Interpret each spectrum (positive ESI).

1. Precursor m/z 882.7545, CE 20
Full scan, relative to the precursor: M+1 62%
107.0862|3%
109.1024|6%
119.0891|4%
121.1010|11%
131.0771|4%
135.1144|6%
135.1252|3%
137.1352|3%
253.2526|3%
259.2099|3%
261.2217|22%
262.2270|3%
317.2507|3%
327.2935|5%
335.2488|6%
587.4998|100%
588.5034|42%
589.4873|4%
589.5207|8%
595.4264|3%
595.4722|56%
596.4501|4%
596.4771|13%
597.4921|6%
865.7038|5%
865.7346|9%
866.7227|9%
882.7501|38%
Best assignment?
The ion is C56H100NO6+. Observed at 7.9 min.
Peak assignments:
- m/z 109.1024 C8H13+
- m/z 261.2217 C18H29O+
- m/z 587.4998 C38H67O4+
- m/z 589.5207 C38H69O4+
- m/z 595.4722 C39H63O4+
- m/z 597.4921 C39H65O4+
- m/z 865.7346 C56H97O6+ (loss of NH3)
- m/z 866.7227 C55H96NO6+ (loss of CH4)
- m/z 882.7501 C56H100NO6+ (precursor)

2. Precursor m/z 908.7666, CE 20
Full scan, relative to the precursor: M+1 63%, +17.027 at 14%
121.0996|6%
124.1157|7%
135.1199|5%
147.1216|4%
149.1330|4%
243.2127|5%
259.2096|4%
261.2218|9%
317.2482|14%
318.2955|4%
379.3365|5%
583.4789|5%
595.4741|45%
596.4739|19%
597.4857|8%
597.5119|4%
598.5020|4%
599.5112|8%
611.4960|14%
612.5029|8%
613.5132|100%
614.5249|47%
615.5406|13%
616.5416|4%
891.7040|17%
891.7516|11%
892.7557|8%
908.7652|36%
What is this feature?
Level 3: TG 55:7 | C58H98O6 | [M+NH4]+. Only the total of carbons and double bonds is known. Observed at 7.9 min.
Peak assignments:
- m/z 149.1330 C11H17+
- m/z 243.2127 C18H27+
- m/z 261.2218 C18H29O+
- m/z 317.2482 C21H33O2+
- m/z 379.3365 C28H43+
- m/z 595.4741 C39H63O4+
- m/z 597.4857 C39H65O4+
- m/z 597.5119 C36H69O6+
- m/z 598.5020 C35H68NO6+
- m/z 612.5029 C39H66NO4+
- m/z 613.5132 C40H69O4+
- m/z 615.5406 C40H71O4+
- m/z 891.7516 C58H99O6+ (loss of NH3)
- m/z 908.7652 C58H102NO6+ (precursor)

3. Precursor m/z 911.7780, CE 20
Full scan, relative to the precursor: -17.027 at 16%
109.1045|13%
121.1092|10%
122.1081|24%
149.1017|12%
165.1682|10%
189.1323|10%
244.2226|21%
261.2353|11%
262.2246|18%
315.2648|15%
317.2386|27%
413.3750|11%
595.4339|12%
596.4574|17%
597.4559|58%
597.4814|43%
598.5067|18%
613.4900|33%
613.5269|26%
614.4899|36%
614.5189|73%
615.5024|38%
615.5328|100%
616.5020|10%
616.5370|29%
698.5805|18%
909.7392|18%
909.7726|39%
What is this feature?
The ion is C57H103N2O6+. Another ion of the same compound would help confirm this. Observed at 7.9 min.
Peak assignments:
- m/z 261.2353 C17H29N2+
- m/z 315.2648 C17H35N2O3+
- m/z 597.4559 C38H61O5+
- m/z 598.5067 C35H68NO6+
- m/z 613.4900 C38H65N2O4+
- m/z 613.5269 C39H69N2O3+
- m/z 614.5189 C39H68NO4+
- m/z 615.5024 C39H67O5+

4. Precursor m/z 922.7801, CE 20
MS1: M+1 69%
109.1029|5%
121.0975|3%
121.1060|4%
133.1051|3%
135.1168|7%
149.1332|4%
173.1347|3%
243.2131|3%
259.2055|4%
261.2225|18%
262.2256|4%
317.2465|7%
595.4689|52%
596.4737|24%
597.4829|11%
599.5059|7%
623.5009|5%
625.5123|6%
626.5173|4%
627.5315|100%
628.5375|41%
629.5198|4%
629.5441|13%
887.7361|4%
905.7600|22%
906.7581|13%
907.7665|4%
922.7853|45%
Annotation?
The ion is C59H104NO6+. Observed at 8.1 min.
Peak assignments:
- m/z 109.1029 C8H13+
- m/z 149.1332 C11H17+
- m/z 259.2055 C18H27O+
- m/z 261.2225 C18H29O+
- m/z 317.2465 C21H33O2+
- m/z 595.4689 C39H63O4+
- m/z 597.4829 C39H65O4+
- m/z 599.5059 C39H67O4+
- m/z 623.5009 C41H67O4+
- m/z 627.5315 C41H71O4+
- m/z 629.5198 C40H69O5+
- m/z 629.5441 C41H73O4+
- m/z 905.7600 C59H101O6+ (loss of NH3)
- m/z 906.7581 C58H100NO6+ (loss of CH4)
- m/z 922.7853 C59H104NO6+ (precursor)

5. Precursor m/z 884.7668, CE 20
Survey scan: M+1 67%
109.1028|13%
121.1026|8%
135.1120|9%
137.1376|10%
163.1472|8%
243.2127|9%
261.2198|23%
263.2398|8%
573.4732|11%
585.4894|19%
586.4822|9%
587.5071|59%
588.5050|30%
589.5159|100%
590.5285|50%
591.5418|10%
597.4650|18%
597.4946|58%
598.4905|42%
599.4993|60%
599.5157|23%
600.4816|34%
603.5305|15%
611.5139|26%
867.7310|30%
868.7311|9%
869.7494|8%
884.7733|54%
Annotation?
The ion is C56H102NO6+. Class: Glycerolipids. Observed at 8.1 min.
Peak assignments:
- m/z 109.1028 C8H13+
- m/z 163.1472 C12H19+
- m/z 243.2127 C18H27+
- m/z 261.2198 C18H29O+
- m/z 585.4894 C38H65O4+
- m/z 586.4822 C37H64NO4+
- m/z 587.5071 C38H67O4+
- m/z 589.5159 C38H69O4+
- m/z 599.4993 C39H67O4+
- m/z 603.5305 C39H71O4+
- m/z 868.7311 C55H98NO6+ (loss of CH4)
- m/z 884.7733 C56H102NO6+ (precursor)

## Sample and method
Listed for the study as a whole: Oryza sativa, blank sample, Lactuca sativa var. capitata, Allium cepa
Instrument: Waters Xevo G2 Q-Tof
Sample metadata: organism: Actinidia deliciosa; tissue: fruit storage parenchyma(fruit flesh)
Data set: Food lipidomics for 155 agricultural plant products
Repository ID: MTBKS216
